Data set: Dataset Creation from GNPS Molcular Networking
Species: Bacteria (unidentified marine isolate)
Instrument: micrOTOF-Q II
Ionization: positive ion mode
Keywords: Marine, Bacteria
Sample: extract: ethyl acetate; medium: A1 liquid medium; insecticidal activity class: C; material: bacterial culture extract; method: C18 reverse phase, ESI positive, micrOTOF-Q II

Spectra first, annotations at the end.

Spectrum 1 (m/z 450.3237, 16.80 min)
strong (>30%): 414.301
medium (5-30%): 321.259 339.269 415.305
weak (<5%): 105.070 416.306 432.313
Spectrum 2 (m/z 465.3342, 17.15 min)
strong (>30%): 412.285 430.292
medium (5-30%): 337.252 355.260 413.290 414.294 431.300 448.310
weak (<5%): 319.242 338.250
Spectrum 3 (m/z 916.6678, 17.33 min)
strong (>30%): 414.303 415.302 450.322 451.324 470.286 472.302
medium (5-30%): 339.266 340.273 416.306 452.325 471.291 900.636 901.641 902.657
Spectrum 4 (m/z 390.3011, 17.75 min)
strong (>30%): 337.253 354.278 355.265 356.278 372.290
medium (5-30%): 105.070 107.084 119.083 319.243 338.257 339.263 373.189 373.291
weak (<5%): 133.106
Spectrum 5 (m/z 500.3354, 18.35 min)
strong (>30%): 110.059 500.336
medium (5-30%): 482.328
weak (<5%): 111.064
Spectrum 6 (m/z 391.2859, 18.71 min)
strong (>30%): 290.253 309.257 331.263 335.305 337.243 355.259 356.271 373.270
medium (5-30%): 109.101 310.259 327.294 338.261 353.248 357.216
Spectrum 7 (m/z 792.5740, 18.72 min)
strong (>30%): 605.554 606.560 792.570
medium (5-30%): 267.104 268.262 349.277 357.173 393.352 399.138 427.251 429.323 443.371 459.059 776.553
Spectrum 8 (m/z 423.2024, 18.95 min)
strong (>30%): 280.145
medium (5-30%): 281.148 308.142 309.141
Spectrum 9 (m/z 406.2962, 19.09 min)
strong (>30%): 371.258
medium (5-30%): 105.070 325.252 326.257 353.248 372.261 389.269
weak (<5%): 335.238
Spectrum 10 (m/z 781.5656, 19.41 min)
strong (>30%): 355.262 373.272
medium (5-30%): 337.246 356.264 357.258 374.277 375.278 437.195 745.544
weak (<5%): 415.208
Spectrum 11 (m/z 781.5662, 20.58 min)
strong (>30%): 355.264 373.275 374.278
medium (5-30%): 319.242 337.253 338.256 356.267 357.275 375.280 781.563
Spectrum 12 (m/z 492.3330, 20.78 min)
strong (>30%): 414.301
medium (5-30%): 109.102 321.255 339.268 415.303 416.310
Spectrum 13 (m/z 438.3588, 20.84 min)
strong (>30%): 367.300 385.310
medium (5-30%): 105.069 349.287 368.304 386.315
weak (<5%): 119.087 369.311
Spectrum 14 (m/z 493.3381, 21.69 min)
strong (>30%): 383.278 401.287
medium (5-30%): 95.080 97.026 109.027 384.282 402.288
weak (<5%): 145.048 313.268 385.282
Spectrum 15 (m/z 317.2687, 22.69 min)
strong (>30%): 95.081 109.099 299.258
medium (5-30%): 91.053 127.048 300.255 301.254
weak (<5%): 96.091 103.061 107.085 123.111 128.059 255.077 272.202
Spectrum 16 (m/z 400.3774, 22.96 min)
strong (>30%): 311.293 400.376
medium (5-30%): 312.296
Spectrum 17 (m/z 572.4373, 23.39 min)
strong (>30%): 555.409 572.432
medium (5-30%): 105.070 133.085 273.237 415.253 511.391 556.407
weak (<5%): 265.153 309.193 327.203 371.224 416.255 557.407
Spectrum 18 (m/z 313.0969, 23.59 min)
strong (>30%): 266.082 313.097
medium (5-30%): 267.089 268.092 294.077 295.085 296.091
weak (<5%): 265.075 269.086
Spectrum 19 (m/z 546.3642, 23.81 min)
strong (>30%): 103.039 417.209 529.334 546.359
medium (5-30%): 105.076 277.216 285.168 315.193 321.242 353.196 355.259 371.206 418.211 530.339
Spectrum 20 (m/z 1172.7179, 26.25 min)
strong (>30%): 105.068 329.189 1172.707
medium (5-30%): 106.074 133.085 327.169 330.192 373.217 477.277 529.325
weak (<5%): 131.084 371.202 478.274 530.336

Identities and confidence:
1 (450.3237): [M+H]+ of C26H43NO5: Glycoursodeoxycholic acid, CC(CCC(=O)NCC(=O)O)C1CCC2C3C(O)CC4CC(O)CCC4(C)C3CCC12C, or an isomer much like it. Likely class: Steroids and steroid derivatives.
2 (465.3342): Likely formula C26H41NO5 ([M+NH4]+, ion C26H45N2O5+). Likely class: Steroids and steroid derivatives.
3 (916.6678): The ion is C52H90N3O10+. This ion alone may not settle the call.
4 (390.3011): The ion is C24H40NO3+. This ion alone may not settle the call.
5 (500.3354): Likely formula C30H45NO5 ([M+H]+, ion C30H46NO5+). Likely class: Steroids and steroid derivatives.
6 (391.2859): The ion is C24H39O4+.
7 (792.5740): Unassigned.
8 (423.2024): Likely formula C23H26N4O4 ([M+H]+, ion C23H27N4O4+). Likely class: Carboxylic acids and derivatives.
Ranked candidates for C23H26N4O4 [M+H]+: CCC(C)C(NC(=O)c1cc2c(cn1)[nH]c1ccccc12)C(=O)N1CCCC1C(=O)O: 18%; CC(C)CC(NC(=O)c1cc2c(cn1)[nH]c1ccccc12)C(=O)N1CCCC1C(=O)O: 15%; something else: 67%
9 (406.2962): Likely formula C24H36O4 ([M+NH4]+, ion C24H40NO4+). Likely class: Steroids and steroid derivatives.
Ranked candidates for C24H36O4 [M+NH4]+: 3,12-Diketocholanic acid, CC(CCC(=O)O)C1CCC2C3CCC4CC(=O)CCC4(C)C3CC(=O)C12C: 45%; 3,7-Diketocholanic acid, CC(CCC(=O)O)C1CCC2C3C(=O)CC4CC(=O)CCC4(C)C3CCC12C: 7%; something else: 48%
10 (781.5656): The ion is C48H77O8+. Likely class: Steroids and steroid derivatives.
Ranked candidates for C48H76O8 [M+H]+: CC(CCC(=O)O)C1CCC2C3C(O)CC4CC(OC5=C6CC7C8C(O)CC9CC(O)CCC9(C)C8CC(O)C7(C)C6C(C)CC5)CCC4(C)C3CC(O)C12C: 14%; CC1CCC(=O)OC2CC3CC(O)CCC3(C)C3CC(O)C4(C)C(CCC4C23)C(C)CCC(=O)OC2CC3CC(O)CCC3(C)C3CC(O)C4(C)C1CCC4C23: 5%; something else: 81%
11 (781.5662): The ion is C48H77O8+. Likely class: Steroids and steroid derivatives.
12 (492.3330): Likely formula C28H45NO6 ([M+H]+, ion C28H46NO6+). Likely class: Steroids and steroid derivatives.
Ranked candidates for C28H45NO6 [M+H]+: CC(=O)OC1CCC2(C)C(CCC3C2CC(O)C2(C)C(C(C)CCC(=O)NCC(=O)O)CCC32)C1 (in silico): 9%; CC(=O)OC1CCC2(C)C(C1)CC(O)C1C2CCC2(C)C(C(C)CCC(=O)NCC(=O)O)CCC12 (in silico): 3%; something else: 88%
13 (438.3588): The ion is C26H48NO4+. Likely class: Steroids and steroid derivatives.
14 (493.3381): Likely formula C25H48O9 ([M+H]+, ion C25H49O9+).
Ranked candidates for C25H48O9 [M+H]+: CCCCCCCCCCCCCCCC(=O)OCC1OC(OCC(O)CO)C(O)C(O)C1O: 24%; CCCCCCCCCCCCCCCC(=O)OCC1OC(OC(CO)CO)C(O)C(O)C1O (in silico): 4%; something else: 72%
15 (317.2687): Likely formula C18H36O4 ([M+H]+, ion C18H37O4+).
16 (400.3774): The ion is C24H50NO3+.
Ranked candidates for C24H50NO3 [M]+: 2-hydroxyethyl-dimethyl-(2-octadecanoyloxyethyl)azanium, CCCCCCCCCCCCCCCCCC(=O)OCC[N+](C)(C)CCO: 46%; something else: 54%
17 (572.4373): The ion is C28H62NO10+. Likely class: Organooxygen compounds.
18 (313.0969): Likely formula C20H12N2O2 ([M+H]+, ion C20H13N2O2+).
Ranked candidates for C20H12N2O2 [M+H]+: 5,8-dihydroquinolino[4,3-b]acridine-6,13-dione, O=c1c2ccccc2[nH]c2cc3c(=O)[nH]c4ccccc4c3cc12: 19%; 5,12-dihydroquinolino[4,3-j]phenanthridine-6,13-dione, O=c1[nH]c2ccccc2c2cc3c(=O)[nH]c4ccccc4c3cc12: 13%; O=c1[nH]c2ccccc2c2c1c(=O)[nH]c1c3ccccc3ccc12: 10%; Quinacridone, O=c1c2ccccc2[nH]c2cc3c(=O)c4ccccc4[nH]c3cc12: 7%; 5,13-dihydroquinolino[2,3-a]acridine-8,14-dione, O=c1c2ccccc2[nH]c2c1ccc1[nH]c3ccccc3c(=O)c12: 4%; something else: 47%
19 (546.3642): Level 4: C27H49N5O5 | [M+Na]+.
20 (1172.7179): No annotation.
